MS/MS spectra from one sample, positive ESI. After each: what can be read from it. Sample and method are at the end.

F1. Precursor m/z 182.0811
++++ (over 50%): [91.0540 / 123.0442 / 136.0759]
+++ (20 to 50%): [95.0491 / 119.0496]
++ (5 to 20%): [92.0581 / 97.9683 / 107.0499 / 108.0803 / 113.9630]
[M+H]+, C9H11NO3, NC(Cc1ccc(O)cc1)C(=O)O, Tyrosine [level 2]. Elutes at 0.4 min.
Peak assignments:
  91.0540: C7H7+ benzyl/tropylium
  95.0491: C6H7O+ from *c1ccc(O)cc1
  107.0499: C7H7O+ hydroxybenzyl
  119.0496: C8H7O+ loss of CH5NO2
  136.0759: C8H10NO+ tyrosine immonium

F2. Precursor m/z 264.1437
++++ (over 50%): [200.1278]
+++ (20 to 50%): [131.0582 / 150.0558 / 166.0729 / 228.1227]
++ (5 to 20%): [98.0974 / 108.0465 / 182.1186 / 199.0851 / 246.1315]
Ion C11H22NO6+, likely [M+H]+ of C11H21NO6; structure open. Confidence 0.93. Elutes at 0.4 min.
Peak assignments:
  98.0974: C6H12N+
  150.0558: C8H8NO2+
  182.1186: C10H16NO2+ loss of CH6O4
  200.1278: C10H18NO3+ loss of CH2O2 + H2O
  228.1227: C11H18NO4+ loss of 2 H2O
Structure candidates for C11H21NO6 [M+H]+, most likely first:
  12% CC(C)CC(NCC(=O)C(O)C(O)CO)C(=O)O
  11% CC(C)CC(NCC1(O)OCC(O)C1O)C(=O)O (in silico)
  77% not listed

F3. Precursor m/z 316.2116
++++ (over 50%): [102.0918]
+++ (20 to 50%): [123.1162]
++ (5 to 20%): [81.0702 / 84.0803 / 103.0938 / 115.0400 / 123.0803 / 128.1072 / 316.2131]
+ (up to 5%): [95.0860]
Ion C16H30NO5+, likely [M+H]+ of C16H29NO5; structure open. Confidence 0.90. Elutes at 2.6 min.
Peak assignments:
  81.0702: C6H9+
  84.0803: C5H10N+
  95.0860: C7H11+
  102.0918: C5H12NO+
  115.0400: C5H7O3+
  123.0803: C8H11O+
  123.1162: C9H15+
  128.1072: C7H14NO+
  316.2131: C16H30NO5+ precursor
Structure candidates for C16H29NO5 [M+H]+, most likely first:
  11% COC(=O)CCC(=O)OCCN1C(C)(C)CC(O)CC1(C)C
  3% CC1(C)CC(OC(=O)CCCC(=O)O)CC(C)(C)N1CCO (in silico)
  3% COC(=O)CCC(=O)OC1CC(C)(C)N(CCO)C(C)(C)C1 (in silico)
  83% not listed

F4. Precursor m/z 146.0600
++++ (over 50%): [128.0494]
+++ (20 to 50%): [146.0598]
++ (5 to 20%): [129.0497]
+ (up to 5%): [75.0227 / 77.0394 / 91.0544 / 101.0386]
Ion formula C9H8NO+; adduct and structure open. Confidence 1.00. Elutes at 3.1 min.
Peak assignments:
  101.0386: C8H5+ loss of CH3NO
  128.0494: C9H6N+ loss of H2O
  146.0598: C9H8NO+ precursor

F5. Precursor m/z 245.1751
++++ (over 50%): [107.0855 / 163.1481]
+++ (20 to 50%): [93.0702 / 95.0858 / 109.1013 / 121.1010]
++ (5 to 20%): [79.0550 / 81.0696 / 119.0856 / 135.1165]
Ion C13H25O4+, likely [M+H]+ of C13H24O4; structure open. Class: Prenol lipids. Confidence 0.95. Elutes at 3.3 min.
Peak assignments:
  79.0550: C6H7+
  81.0696: C6H9+
  93.0702: C7H9+
  95.0858: C7H11+
  107.0855: C8H11+
  109.1013: C8H13+
  119.0856: C9H11+
  121.1010: C9H13+
  135.1165: C10H15+
  163.1481: C12H19+ loss of CH6O4

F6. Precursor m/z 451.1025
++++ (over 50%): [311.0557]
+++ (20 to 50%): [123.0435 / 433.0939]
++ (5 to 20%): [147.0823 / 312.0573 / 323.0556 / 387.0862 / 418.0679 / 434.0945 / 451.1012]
Ion C24H19O9+, likely [M+H]+ of C24H18O9; structure open. Confidence 0.92. Elutes at 3.7 min.
Peak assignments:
  311.0557: C17H11O6+
  323.0556: C18H11O6+
  387.0862: C23H15O6+ loss of CH2O2 + H2O
  451.1012: C24H19O9+ precursor

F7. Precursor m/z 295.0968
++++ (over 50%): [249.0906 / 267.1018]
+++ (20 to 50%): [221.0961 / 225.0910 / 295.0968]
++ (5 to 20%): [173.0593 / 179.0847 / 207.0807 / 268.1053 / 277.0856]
Ion formula C18H15O4+; adduct and structure open. Confidence 1.00. Elutes at 3.7 min.
Peak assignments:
  173.0593: C11H9O2+
  207.0807: C15H11O+ loss of C3H4O3
  221.0961: C16H13O+ loss of C2H2O3
  225.0910: C15H13O2+ loss of C3H2O2
  249.0906: C17H13O2+ loss of CH2O2
  267.1018: C17H15O3+ loss of CO
  277.0856: C18H13O3+ loss of H2O
  295.0968: C18H15O4+ precursor

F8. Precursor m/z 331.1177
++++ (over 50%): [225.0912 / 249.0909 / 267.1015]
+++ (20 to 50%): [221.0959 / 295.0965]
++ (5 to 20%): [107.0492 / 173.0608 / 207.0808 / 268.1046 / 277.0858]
Ion C18H19O6+, likely [M+H]+ of C18H18O6; structure open. Confidence 1.00. Elutes at 3.7 min.
Peak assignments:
  107.0492: C7H7O+
  173.0608: C11H9O2+
  207.0808: C15H11O+
  221.0959: C16H13O+
  225.0912: C15H13O2+
  249.0909: C17H13O2+ loss of CH6O4
  267.1015: C17H15O3+ loss of CH2O2 + H2O
  277.0858: C18H13O3+ loss of 3 H2O
  295.0965: C18H15O4+ loss of 2 H2O

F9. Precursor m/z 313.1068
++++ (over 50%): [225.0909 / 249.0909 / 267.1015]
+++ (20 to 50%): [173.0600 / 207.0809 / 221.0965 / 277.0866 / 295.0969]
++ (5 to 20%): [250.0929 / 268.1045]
Ion formula C18H17O5+; adduct and structure open. Confidence 1.00. Elutes at 3.8 min.
Peak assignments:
  173.0600: C11H9O2+
  207.0809: C15H11O+
  221.0965: C16H13O+ loss of C2H4O4
  225.0909: C15H13O2+ loss of C3H4O3
  249.0909: C17H13O2+ loss of CH2O2 + H2O
  267.1015: C17H15O3+ loss of CH2O2
  277.0866: C18H13O3+ loss of 2 H2O
  295.0969: C18H15O4+ loss of H2O

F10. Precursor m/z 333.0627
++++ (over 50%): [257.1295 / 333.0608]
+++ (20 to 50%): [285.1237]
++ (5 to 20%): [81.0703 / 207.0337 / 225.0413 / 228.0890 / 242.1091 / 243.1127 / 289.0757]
No annotation. Elutes at 3.9 min.

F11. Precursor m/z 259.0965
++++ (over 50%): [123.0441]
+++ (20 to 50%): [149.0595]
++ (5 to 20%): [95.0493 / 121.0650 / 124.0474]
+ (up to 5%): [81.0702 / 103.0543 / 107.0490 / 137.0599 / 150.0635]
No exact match. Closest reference: Equol, Oc1ccc(C2COc3cc(O)ccc3C2)cc1 ([M+H]+ 243.1016), shifted by +15.9949 (+O). Ion C15H15O4+, neutral C15H14O4. Reads as an extra oxygen (hydroxylated or oxidized form). Treat the relationship as a lead only. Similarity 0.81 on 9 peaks. Elutes at 4.0 min.
Peak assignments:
  95.0493: C6H7O+
  103.0543: C8H7+
  107.0490: C7H7O+
  121.0650: C8H9O+
  137.0599: C8H9O2+
  149.0595: C9H9O2+

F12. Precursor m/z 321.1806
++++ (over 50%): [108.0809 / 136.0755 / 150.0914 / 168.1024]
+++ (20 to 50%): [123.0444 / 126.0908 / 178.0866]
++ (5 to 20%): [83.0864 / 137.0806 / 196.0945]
Ion C17H25N2O4+, likely [M+H]+ of C17H24N2O4; structure open. Confidence 0.88. Elutes at 4.0 min.
Peak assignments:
  83.0864: C6H11+
  108.0809: C7H10N+
  126.0908: C7H12NO+
  136.0755: C8H10NO+
  150.0914: C9H12NO+
  168.1024: C9H14NO2+
  178.0866: C10H12NO2+

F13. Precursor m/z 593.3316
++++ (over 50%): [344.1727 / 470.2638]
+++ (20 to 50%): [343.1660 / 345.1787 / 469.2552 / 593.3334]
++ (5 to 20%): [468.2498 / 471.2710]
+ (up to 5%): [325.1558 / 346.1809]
Ion C33H45N4O6+, likely [M+H]+ of C33H44N4O6; structure open. Confidence 0.97. Elutes at 4.1 min.
Peak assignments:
  343.1660: C19H23N2O4+
  344.1727: C19H24N2O4+•
  468.2498: C26H34N3O5+
  470.2638: C26H36N3O5+
  593.3334: C33H45N4O6+ precursor
Structure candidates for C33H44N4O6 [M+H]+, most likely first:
  49% Urobilinogen, CCC1=C(C)C(Cc2[nH]c(Cc3[nH]c(CC4NC(=O)C(C)=C4CC)c(C)c3CCC(=O)O)c(CCC(=O)O)c2C)NC1=O
  3% CCC1=C(C)C(Cc2[nH]c(Cc3[nH]c(CC4NC(=O)C(CC)=C4C)c(C)c3CCC(=O)O)c(CCC(=O)O)c2C)NC1=O
  3% CCC=C(C)C(Cc1[nH]c(C=C2N=C(CC3NC(=O)C(C)=C3CC)C(C)=C2CCC(=O)O)c(CCC(=O)O)c1C)NC=O
  45% not listed

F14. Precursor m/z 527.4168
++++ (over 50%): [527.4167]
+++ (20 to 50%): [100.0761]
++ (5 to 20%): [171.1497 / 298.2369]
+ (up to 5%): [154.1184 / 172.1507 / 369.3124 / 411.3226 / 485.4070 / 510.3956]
Ion C28H55N4O5+, likely [M+H]+ of C28H54N4O5; structure open. Class: Fatty Acyls. Confidence 0.95. Elutes at 4.3 min.
Peak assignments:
  100.0761: C5H10NO+
  171.1497: C9H19N2O+
  369.3124: C21H41N2O3+
  411.3226: C23H43N2O4+
  485.4070: C26H53N4O4+ loss of C2H2O
  527.4167: C28H55N4O5+ precursor

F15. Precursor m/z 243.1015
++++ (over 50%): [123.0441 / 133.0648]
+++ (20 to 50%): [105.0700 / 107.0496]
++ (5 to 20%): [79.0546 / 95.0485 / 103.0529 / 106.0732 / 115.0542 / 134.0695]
Neutral formula C15H14O3 ([M+H]+); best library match Equol, SMILES O1CC(c2ccc(O)cc2)Cc2ccc(O)cc21. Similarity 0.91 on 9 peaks. Elutes at 4.4 min.
Peak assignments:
  79.0546: C6H7+
  95.0485: C6H7O+ from *c1ccc(O)cc1
  105.0700: C8H9+
  107.0496: C7H7O+ hydroxybenzyl
  133.0648: C9H9O+

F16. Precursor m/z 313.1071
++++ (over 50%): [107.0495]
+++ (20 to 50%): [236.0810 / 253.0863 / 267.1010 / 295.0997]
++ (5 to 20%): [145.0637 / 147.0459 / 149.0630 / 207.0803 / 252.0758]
Ion C18H17O5+, likely [M+H]+ of C18H16O5; structure open. Confidence 0.93. Elutes at 4.4 min.
Peak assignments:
  107.0495: C7H7O+
  207.0803: C15H11O+
  253.0863: C16H13O3+ loss of C2H4O2
  267.1010: C17H15O3+ loss of CH2O2
Structure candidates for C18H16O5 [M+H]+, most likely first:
  30% Puerol B, COc1ccc(C2=CC(=O)OC2Cc2ccc(O)cc2)c(O)c1
  30% COc1cc(O)ccc1C1=CC(=O)OC1Cc1ccc(O)cc1
  5% COc1cccc(C2=CC(=O)OC2Cc2ccc(O)cc2)c1O
  35% not listed

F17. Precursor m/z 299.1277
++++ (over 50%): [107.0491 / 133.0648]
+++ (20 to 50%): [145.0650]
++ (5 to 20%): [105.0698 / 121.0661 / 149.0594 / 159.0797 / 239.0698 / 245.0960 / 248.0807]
Formula C18H18O4, ion [M+H]+. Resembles Enterolactone (C1(Cc2cccc(O)c2)C(=O)OCC1Cc1cccc(O)c1) but not peak for peak; possibly an isomer. Elutes at 4.4 min.
Peak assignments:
  105.0698: C8H9+
  107.0491: C7H7O+
  133.0648: C9H9O+
  145.0650: C10H9O+
  149.0594: C9H9O2+
  159.0797: C11H11O+
  245.0960: C18H13O+ loss of 3 H2O

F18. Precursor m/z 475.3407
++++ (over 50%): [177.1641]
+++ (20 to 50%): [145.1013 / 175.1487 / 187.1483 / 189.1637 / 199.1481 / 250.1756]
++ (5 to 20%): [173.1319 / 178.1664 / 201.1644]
Ion C29H47O5+, likely [M+H]+ of C29H46O5; structure open. Confidence 0.92. Elutes at 4.9 min.
Peak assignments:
  145.1013: C11H13+
  173.1319: C13H17+
  175.1487: C13H19+
  177.1641: C13H21+
  187.1483: C14H19+
  189.1637: C14H21+
  199.1481: C15H19+
  201.1644: C15H21+

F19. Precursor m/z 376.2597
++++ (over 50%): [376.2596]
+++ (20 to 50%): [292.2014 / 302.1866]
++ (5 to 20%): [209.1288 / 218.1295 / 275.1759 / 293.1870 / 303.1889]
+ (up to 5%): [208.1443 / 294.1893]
Ion formula C21H34N3O3+; adduct and structure open. Confidence 0.94. Elutes at 5.4 min.
Peak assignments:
  208.1443: C11H18N3O+
  209.1288: C11H17N2O2+
  218.1295: C12H16N3O+
  275.1759: C16H23N2O2+
  292.2014: C16H26N3O2+ loss of C5H8O
  293.1870: C16H25N2O3+ loss of C5H9N
  302.1866: C17H24N3O2+ loss of C4H10O
  376.2596: C21H34N3O3+ precursor

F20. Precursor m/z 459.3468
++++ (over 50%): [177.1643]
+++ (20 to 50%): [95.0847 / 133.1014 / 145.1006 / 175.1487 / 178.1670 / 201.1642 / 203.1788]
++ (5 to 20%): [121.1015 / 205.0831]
Ion C29H47O4+, likely [M+H]+ of C29H46O4; structure open. Confidence 0.95. Elutes at 5.6 min.
Peak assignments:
  95.0847: C7H11+
  121.1015: C9H13+
  133.1014: C10H13+
  145.1006: C11H13+
  175.1487: C13H19+
  177.1643: C13H21+
  201.1642: C15H21+
  203.1788: C15H23+

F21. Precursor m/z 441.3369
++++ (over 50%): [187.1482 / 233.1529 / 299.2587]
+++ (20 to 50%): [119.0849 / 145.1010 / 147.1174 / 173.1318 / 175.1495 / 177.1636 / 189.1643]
Ion formula C29H45O3+; adduct and structure open. Confidence 1.00. Elutes at 5.9 min.
Peak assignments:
  119.0849: C9H11+
  145.1010: C11H13+
  147.1174: C11H15+
  173.1318: C13H17+
  177.1636: C13H21+
  187.1482: C14H19+
  189.1643: C14H21+
  233.1529: C15H21O2+
  299.2587: C18H35O3+

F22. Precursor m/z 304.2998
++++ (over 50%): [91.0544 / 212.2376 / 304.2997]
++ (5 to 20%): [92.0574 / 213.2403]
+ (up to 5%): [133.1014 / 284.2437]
[M]+ of C21H38N: Benzododecinium, CCCCCCCCCCCC[N+](C)(C)Cc1ccccc1, or an isomer much like it. Confidence 0.95. Elutes at 6.2 min.
Peak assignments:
  91.0544: C7H7+
  212.2376: C14H30N+ loss of C7H8
  304.2997: C21H38N+ precursor
Structure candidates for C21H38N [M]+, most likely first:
  95% Benzododecinium, CCCCCCCCCCCC[N+](C)(C)Cc1ccccc1
  5% not listed

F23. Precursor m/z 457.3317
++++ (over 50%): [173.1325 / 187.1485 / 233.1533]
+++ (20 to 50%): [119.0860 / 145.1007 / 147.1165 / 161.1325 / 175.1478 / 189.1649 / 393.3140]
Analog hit: Platanic acid | CC(=O)C1CCC2(C(=O)O)CCC3(C)C(CCC4C5(C)CCC(O)C(C)(C)C5CCC43C)C12 | [M+H]+ | delta -2.0157 | -H2. Ion C29H45O4+, neutral C29H44O4. Treat the relationship as a lead only. Elutes at 6.3 min.
Peak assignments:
  119.0860: C9H11+
  145.1007: C11H13+
  147.1165: C11H15+
  161.1325: C12H17+
  173.1325: C13H17+
  175.1478: C13H19+
  187.1485: C14H19+
  189.1649: C14H21+
  233.1533: C15H21O2+

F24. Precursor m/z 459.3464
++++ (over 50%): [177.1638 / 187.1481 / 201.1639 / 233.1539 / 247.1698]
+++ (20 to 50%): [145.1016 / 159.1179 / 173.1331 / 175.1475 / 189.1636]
Ion C29H47O4+, likely [M+H]+ of C29H46O4; structure open. Confidence 0.99. Elutes at 6.5 min.
Peak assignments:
  145.1016: C11H13+
  159.1179: C12H15+
  173.1331: C13H17+
  175.1475: C13H19+
  177.1638: C13H21+
  187.1481: C14H19+
  189.1636: C14H21+
  201.1639: C15H21+
  233.1539: C15H21O2+
  247.1698: C16H23O2+

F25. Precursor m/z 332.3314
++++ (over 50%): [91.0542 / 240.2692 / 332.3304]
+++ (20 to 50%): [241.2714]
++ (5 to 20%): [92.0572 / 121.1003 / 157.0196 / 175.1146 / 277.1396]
[M]+ of C23H42N: Benzyl-dimethyl-tetradecylammonium, CCCCCCCCCCCCCC[N+](C)(C)Cc1ccccc1, or an isomer much like it. Confidence 0.96. Elutes at 6.9 min.
Peak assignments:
  91.0542: C7H7+
  121.1003: C9H13+
  240.2692: C16H34N+ loss of C7H8
  332.3304: C23H42N+ precursor
Structure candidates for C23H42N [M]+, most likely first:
  96% Benzyl-dimethyl-tetradecylammonium, CCCCCCCCCCCCCC[N+](C)(C)Cc1ccccc1
  4% not listed

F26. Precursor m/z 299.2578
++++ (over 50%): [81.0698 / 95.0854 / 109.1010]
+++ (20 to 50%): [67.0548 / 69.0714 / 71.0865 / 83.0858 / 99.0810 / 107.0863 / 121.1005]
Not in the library, but it fragments like FA 18:2;O offset by +2.0157 = +H2. Likely C18H34O3, observed as [M+H]+. Most simply two more hydrogens (a reduced form), position undetermined. The scaffold is a hypothesis. Elutes at 7.0 min.
Peak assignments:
  67.0548: C5H7+
  71.0865: C5H11+
  81.0698: C6H9+
  83.0858: C6H11+
  95.0854: C7H11+
  99.0810: C6H11O+
  107.0863: C8H11+
  109.1010: C8H13+
  121.1005: C9H13+

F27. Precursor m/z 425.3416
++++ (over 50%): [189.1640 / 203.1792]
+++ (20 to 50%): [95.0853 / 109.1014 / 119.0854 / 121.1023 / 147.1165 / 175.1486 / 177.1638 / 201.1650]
Ion formula C29H45O2+; adduct and structure open. Confidence 1.00. Elutes at 7.2 min.
Peak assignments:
  95.0853: C7H11+
  109.1014: C8H13+
  119.0854: C9H11+
  147.1165: C11H15+
  175.1486: C13H19+
  177.1638: C13H21+
  189.1640: C14H21+
  203.1792: C15H23+

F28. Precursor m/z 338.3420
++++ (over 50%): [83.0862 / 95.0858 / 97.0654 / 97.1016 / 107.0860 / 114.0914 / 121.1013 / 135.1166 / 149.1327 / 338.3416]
Ion formula C22H44NO+; adduct and structure open. Confidence 1.00. Elutes at 9.0 min.
Peak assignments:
  83.0862: C6H11+
  95.0858: C7H11+
  97.0654: C6H9O+
  97.1016: C7H13+
  107.0860: C8H11+
  114.0914: C6H12NO+
  121.1013: C9H13+
  135.1166: C10H15+
  149.1327: C11H17+
  338.3416: C22H44NO+ precursor

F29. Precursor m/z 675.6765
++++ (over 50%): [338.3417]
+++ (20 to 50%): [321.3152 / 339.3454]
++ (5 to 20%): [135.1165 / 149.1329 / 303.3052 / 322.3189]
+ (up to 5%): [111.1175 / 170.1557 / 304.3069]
Ion formula C44H87N2O2+; adduct and structure open. Confidence 0.99. Elutes at 9.0 min.
Peak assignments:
  111.1175: C8H15+
  135.1165: C10H15+
  149.1329: C11H17+
  303.3052: C22H39+
  321.3152: C22H41O+
  338.3417: C22H44NO+

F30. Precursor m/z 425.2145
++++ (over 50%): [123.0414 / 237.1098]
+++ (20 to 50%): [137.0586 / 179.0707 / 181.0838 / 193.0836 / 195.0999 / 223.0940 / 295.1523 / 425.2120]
Ion C20H34NaO8+, likely [M+Na]+ of C20H34O8; structure open. Confidence 0.91. Elutes at 10.4 min.
Peak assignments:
  179.0707: C10H11O3+
  181.0838: C8H14NaO3+
  193.0836: C9H14NaO3+
  195.0999: C9H16NaO3+
  223.0940: C10H16NaO4+
  237.1098: C11H18NaO4+
  295.1523: C14H24NaO5+
  425.2120: C20H34NaO8+ precursor

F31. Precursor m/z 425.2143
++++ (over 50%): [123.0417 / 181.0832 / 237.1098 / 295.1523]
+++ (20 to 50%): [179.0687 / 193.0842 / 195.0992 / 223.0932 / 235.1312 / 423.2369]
Ion C20H34NaO8+, likely [M+Na]+ of C20H34O8; structure open. Confidence 0.90. Elutes at 10.9 min.
Peak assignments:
  179.0687: C8H12NaO3+
  181.0832: C8H14NaO3+
  193.0842: C9H14NaO3+
  195.0992: C9H16NaO3+
  235.1312: C12H20NaO3+
  237.1098: C11H18NaO4+
  295.1523: C14H24NaO5+

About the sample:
Organism: Ceratotherium simum simum
Mass spectrometer: maXis
Study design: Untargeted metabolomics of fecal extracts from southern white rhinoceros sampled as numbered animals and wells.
Preparation in this study: Fecal extracts from a standard methanol extraction; C18 reversed-phase UHPLC with positive-mode LC-MS/MS on a Bruker maXis Impact.
Material: feces
Extract: methanol
Method: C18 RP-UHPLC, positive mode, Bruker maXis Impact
Title: SD Zoo - TheWilds - Maxis
Tags: Rhino, fecal
